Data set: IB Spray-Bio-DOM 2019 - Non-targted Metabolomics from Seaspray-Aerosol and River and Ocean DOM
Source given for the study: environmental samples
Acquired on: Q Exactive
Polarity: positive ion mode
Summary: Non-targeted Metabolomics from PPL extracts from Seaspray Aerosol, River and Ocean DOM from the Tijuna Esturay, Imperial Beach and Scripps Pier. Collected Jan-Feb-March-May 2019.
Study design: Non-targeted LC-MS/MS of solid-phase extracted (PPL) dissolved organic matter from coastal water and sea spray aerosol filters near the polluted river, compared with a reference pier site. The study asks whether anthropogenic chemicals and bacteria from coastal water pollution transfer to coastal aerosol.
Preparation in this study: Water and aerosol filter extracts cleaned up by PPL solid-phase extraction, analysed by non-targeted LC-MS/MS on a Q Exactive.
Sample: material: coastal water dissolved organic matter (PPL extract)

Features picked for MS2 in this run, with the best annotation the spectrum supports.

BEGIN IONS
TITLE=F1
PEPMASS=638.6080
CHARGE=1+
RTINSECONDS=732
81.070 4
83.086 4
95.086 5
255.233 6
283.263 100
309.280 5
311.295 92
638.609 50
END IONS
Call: Ion formula C40H80NO4+; adduct and structure open. (p = 0.95).
Peaks:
m/z 81.070 C6H9+
m/z 83.086 C6H11+
m/z 95.086 C7H11+
m/z 255.233 C16H31O2+
m/z 283.263 C18H35O2+
m/z 309.280 C20H37O2+
m/z 311.295 C20H39O2+
m/z 638.609 C40H80NO4+ precursor

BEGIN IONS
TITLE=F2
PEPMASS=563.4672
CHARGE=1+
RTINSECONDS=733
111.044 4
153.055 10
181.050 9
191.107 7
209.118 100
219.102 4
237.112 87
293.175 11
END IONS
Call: Ion formula C35H63O5+; adduct and structure open. (p = 0.98).
Peaks:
m/z 111.044 C6H7O2+
m/z 153.055 C8H9O3+
m/z 181.050 C9H9O4+
m/z 191.107 C12H15O2+
m/z 209.118 C12H17O3+
m/z 219.102 C13H15O3+
m/z 237.112 C13H17O4+
m/z 293.175 C17H25O4+

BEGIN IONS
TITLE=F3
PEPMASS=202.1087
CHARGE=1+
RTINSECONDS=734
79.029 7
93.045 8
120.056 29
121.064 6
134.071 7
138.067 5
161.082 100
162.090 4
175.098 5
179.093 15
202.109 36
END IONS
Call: Ion formula C10H12N5+; adduct and structure open. (p = 0.99).
Peaks:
m/z 79.029 C4H3N2+ loss of C6H9N3
m/z 93.045 C5H5N2+ loss of C5H7N3
m/z 120.056 C6H6N3+ loss of C4H6N2
m/z 134.071 C7H8N3+ loss of C3H4N2
m/z 161.082 C8H9N4+ loss of C2H3N
m/z 175.098 C9H11N4+ loss of HCN
m/z 202.109 C10H12N5+ precursor

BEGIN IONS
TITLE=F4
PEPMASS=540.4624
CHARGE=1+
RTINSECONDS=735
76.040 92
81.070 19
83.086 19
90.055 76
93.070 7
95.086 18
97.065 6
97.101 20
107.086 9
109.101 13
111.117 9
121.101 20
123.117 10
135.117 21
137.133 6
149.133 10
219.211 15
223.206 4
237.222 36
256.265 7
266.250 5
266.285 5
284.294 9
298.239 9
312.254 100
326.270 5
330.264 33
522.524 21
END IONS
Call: Ion formula C32H62NO5+; adduct and structure open. Likely class: Carboxylic acids and derivatives. (p = 1.00).
Peaks:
m/z 76.040 C2H6NO2+
m/z 81.070 C6H9+
m/z 83.086 C6H11+
m/z 90.055 C3H8NO2+
m/z 93.070 C7H9+
m/z 95.086 C7H11+
m/z 97.065 C6H9O+
m/z 97.101 C7H13+
m/z 107.086 C8H11+
m/z 109.101 C8H13+
m/z 111.117 C8H15+
m/z 121.101 C9H13+
m/z 123.117 C9H15+
m/z 135.117 C10H15+
m/z 137.133 C10H17+
m/z 149.133 C11H17+
m/z 219.211 C16H27+
m/z 223.206 C15H27O+
m/z 237.222 C16H29O+
m/z 256.265 C16H34NO+
m/z 266.285 C18H36N+
m/z 298.239 C17H32NO3+
m/z 312.254 C18H34NO3+
m/z 326.270 C19H36NO3+
m/z 330.264 C18H36NO4+

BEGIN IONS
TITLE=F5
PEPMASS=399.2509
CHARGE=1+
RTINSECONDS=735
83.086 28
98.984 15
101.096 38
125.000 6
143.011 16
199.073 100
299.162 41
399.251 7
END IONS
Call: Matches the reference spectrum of Tri(butoxyethyl)phosphate. Formula C18H39O7P, ion [M+H]+, structure C(COCCCC)OP(=O)(OCCOCCCC)OCCOCCCC. Regioisomers cannot be ruled out by MS2. Compound class: Organic phosphoric acids and derivatives.
Peaks:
m/z 83.086 C6H11+
m/z 98.984 H4O4P+
m/z 101.096 C6H13O+
m/z 125.000 C2H6O4P+
m/z 143.011 C2H8O5P+
m/z 199.073 C6H16O5P+
m/z 299.162 C12H28O6P+ loss of C6H12O
m/z 399.251 C18H40O7P+ precursor

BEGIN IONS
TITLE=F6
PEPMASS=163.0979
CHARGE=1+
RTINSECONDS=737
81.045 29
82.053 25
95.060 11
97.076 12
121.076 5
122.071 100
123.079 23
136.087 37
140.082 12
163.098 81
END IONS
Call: Ion formula C8H11N4+; adduct and structure open. (p = 1.00).
Peaks:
m/z 81.045 C4H5N2+ loss of C4H6N2
m/z 95.060 C5H7N2+ loss of C3H4N2
m/z 97.076 C5H9N2+ loss of C3H2N2
m/z 121.076 C7H9N2+ loss of CH2N2
m/z 122.071 C6H8N3+ loss of C2H3N
m/z 123.079 C6H9N3+•
m/z 136.087 C7H10N3+ loss of HCN
m/z 163.098 C8H11N4+ precursor

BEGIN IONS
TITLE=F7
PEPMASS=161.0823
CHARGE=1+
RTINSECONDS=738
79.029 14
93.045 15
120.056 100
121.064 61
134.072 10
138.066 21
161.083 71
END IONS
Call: Ion formula C8H9N4+; adduct and structure open. (p = 1.00).
Peaks:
m/z 79.029 C4H3N2+ loss of C4H6N2
m/z 93.045 C5H5N2+ loss of C3H4N2
m/z 120.056 C6H6N3+ loss of C2H3N
m/z 121.064 C6H7N3+•
m/z 134.072 C7H8N3+ loss of HCN
m/z 161.083 C8H9N4+ precursor

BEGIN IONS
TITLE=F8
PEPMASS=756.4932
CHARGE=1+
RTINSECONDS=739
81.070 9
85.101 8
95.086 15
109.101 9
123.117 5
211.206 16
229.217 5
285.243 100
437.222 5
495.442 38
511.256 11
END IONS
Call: Lipid: SQDG 14:0_14:0 (C37H70O12S, [M+NH4]+).
Peaks:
m/z 81.070 C6H9+
m/z 85.101 C6H13+
m/z 95.086 C7H11+
m/z 109.101 C8H13+
m/z 123.117 C9H15+
m/z 211.206 C14H27O+
m/z 229.217 C14H29O2+
m/z 285.243 C17H33O3+
m/z 437.222 C20H37O8S+
m/z 495.442 C31H59O4+
m/z 511.256 C23H43O10S+

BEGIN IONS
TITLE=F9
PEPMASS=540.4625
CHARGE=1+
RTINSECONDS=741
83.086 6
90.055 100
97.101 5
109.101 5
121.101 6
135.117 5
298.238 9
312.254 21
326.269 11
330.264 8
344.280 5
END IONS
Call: Ion formula C32H62NO5+; adduct and structure open. Likely class: Carboxylic acids and derivatives. (p = 1.00).
Peaks:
m/z 83.086 C6H11+
m/z 90.055 C3H8NO2+
m/z 97.101 C7H13+
m/z 109.101 C8H13+
m/z 121.101 C9H13+
m/z 135.117 C10H15+
m/z 298.238 C17H32NO3+
m/z 312.254 C18H34NO3+
m/z 326.269 C19H36NO3+
m/z 330.264 C18H36NO4+
m/z 344.280 C19H38NO4+ loss of C13H24O

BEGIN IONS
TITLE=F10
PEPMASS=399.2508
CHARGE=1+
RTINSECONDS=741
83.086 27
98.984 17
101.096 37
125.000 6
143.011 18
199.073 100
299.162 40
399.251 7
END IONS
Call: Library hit: Tri(butoxyethyl)phosphate; C18H39O7P; [M+H]+; CCCCOCCOP(=O)(OCCOCCCC)OCCOCCCC. Stereochemistry is not determined. (Organic acids and derivatives > Organic phosphoric acids and derivatives).
Peaks:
m/z 83.086 C6H11+
m/z 98.984 H4O4P+
m/z 101.096 C6H13O+
m/z 125.000 C2H6O4P+
m/z 143.011 C2H8O5P+
m/z 199.073 C6H16O5P+
m/z 299.162 C12H28O6P+ loss of C6H12O
m/z 399.251 C18H40O7P+ precursor

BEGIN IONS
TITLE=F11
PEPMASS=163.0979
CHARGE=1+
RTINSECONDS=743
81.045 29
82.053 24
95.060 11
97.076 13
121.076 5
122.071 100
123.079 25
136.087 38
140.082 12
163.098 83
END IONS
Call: Ion formula C8H11N4+; adduct and structure open. (p = 1.00).
Peaks:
m/z 81.045 C4H5N2+ loss of C4H6N2
m/z 95.060 C5H7N2+ loss of C3H4N2
m/z 97.076 C5H9N2+ loss of C3H2N2
m/z 121.076 C7H9N2+ loss of CH2N2
m/z 122.071 C6H8N3+ loss of C2H3N
m/z 123.079 C6H9N3+•
m/z 136.087 C7H10N3+ loss of HCN
m/z 163.098 C8H11N4+ precursor

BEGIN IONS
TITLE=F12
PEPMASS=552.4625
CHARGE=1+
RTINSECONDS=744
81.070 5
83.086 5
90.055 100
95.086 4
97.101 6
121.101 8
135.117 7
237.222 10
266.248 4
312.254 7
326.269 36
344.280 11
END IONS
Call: Ion formula C33H62NO5+; adduct and structure open. Likely class: Carboxylic acids and derivatives. (p = 0.98).
Peaks:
m/z 81.070 C6H9+
m/z 83.086 C6H11+
m/z 90.055 C3H8NO2+
m/z 95.086 C7H11+
m/z 97.101 C7H13+
m/z 121.101 C9H13+
m/z 135.117 C10H15+
m/z 237.222 C16H29O+
m/z 266.248 C17H32NO+
m/z 312.254 C18H34NO3+
m/z 326.269 C19H36NO3+
m/z 344.280 C19H38NO4+

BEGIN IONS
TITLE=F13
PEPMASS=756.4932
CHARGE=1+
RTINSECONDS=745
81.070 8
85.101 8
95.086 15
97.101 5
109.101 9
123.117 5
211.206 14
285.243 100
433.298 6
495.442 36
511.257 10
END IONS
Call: SQDG 14:0_14:0, C37H70O12S, [M+NH4]+; sulfoquinovosyldiacylglycerol by its class-specific fragments. The spectrum gives chain length, not branching or attachment site.
Peaks:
m/z 81.070 C6H9+
m/z 85.101 C6H13+
m/z 95.086 C7H11+
m/z 97.101 C7H13+
m/z 109.101 C8H13+
m/z 123.117 C9H15+
m/z 211.206 C14H27O+
m/z 285.243 C17H33O3+
m/z 433.298 C23H45O5S+
m/z 495.442 C31H59O4+
m/z 511.257 C23H43O10S+

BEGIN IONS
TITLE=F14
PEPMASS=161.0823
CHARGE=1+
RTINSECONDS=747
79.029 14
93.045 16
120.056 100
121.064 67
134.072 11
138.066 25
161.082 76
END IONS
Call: Ion formula C8H9N4+; adduct and structure open. (p = 1.00).
Peaks:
m/z 79.029 C4H3N2+ loss of C4H6N2
m/z 93.045 C5H5N2+ loss of C3H4N2
m/z 120.056 C6H6N3+ loss of C2H3N
m/z 121.064 C6H7N3+•
m/z 134.072 C7H8N3+ loss of HCN
m/z 161.082 C8H9N4+ precursor

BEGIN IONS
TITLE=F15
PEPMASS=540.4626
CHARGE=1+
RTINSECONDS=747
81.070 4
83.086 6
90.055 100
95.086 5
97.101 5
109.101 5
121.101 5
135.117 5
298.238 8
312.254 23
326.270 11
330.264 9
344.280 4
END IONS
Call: Ion formula C32H62NO5+; adduct and structure open. Likely class: Carboxylic acids and derivatives. (p = 1.00).
Peaks:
m/z 81.070 C6H9+
m/z 83.086 C6H11+
m/z 90.055 C3H8NO2+
m/z 95.086 C7H11+
m/z 97.101 C7H13+
m/z 109.101 C8H13+
m/z 121.101 C9H13+
m/z 135.117 C10H15+
m/z 298.238 C17H32NO3+
m/z 312.254 C18H34NO3+
m/z 326.270 C19H36NO3+
m/z 330.264 C18H36NO4+
m/z 344.280 C19H38NO4+ loss of C13H24O

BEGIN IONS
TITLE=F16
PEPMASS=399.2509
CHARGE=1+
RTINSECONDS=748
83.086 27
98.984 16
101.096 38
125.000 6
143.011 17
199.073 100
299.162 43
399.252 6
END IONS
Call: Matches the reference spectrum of Tri(butoxyethyl)phosphate. Formula C18H39O7P, ion [M+H]+, structure CCCCOCCOP(=O)(OCCOCCCC)OCCOCCCC. Belongs to Organic acids and derivatives / Organic phosphoric acids and derivatives.
Peaks:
m/z 83.086 C6H11+
m/z 98.984 H4O4P+
m/z 101.096 C6H13O+
m/z 125.000 C2H6O4P+
m/z 143.011 C2H8O5P+
m/z 199.073 C6H16O5P+
m/z 299.162 C12H28O6P+ loss of C6H12O
m/z 399.252 C18H40O7P+ precursor

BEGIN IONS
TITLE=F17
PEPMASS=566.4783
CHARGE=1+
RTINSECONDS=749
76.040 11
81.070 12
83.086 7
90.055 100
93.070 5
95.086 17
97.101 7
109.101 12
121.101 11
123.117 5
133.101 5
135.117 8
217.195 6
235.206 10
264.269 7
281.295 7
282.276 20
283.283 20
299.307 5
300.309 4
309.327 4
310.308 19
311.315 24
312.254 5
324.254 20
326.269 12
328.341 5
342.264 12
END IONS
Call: Likely formula C34H63NO5 ([M+H]+, ion C34H64NO5+). Likely class: Carboxylic acids and derivatives. (p = 0.99).
Peaks:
m/z 76.040 C2H6NO2+
m/z 81.070 C6H9+
m/z 83.086 C6H11+
m/z 90.055 C3H8NO2+
m/z 93.070 C7H9+
m/z 95.086 C7H11+
m/z 97.101 C7H13+
m/z 109.101 C8H13+
m/z 121.101 C9H13+
m/z 123.117 C9H15+
m/z 133.101 C10H13+
m/z 135.117 C10H15+
m/z 217.195 C16H25+
m/z 235.206 C16H27O+
m/z 264.269 C18H34N+
m/z 312.254 C18H34NO3+
m/z 324.254 C19H34NO3+
m/z 326.269 C19H36NO3+
m/z 342.264 C19H36NO4+

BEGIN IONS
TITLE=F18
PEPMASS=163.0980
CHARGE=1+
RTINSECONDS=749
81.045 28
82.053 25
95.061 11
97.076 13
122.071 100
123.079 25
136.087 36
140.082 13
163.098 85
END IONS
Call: Ion formula C8H11N4+; adduct and structure open. (p = 1.00).
Peaks:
m/z 81.045 C4H5N2+ loss of C4H6N2
m/z 95.061 C5H7N2+ loss of C3H4N2
m/z 97.076 C5H9N2+ loss of C3H2N2
m/z 122.071 C6H8N3+ loss of C2H3N
m/z 123.079 C6H9N3+•
m/z 136.087 C7H10N3+ loss of HCN
m/z 163.098 C8H11N4+ precursor
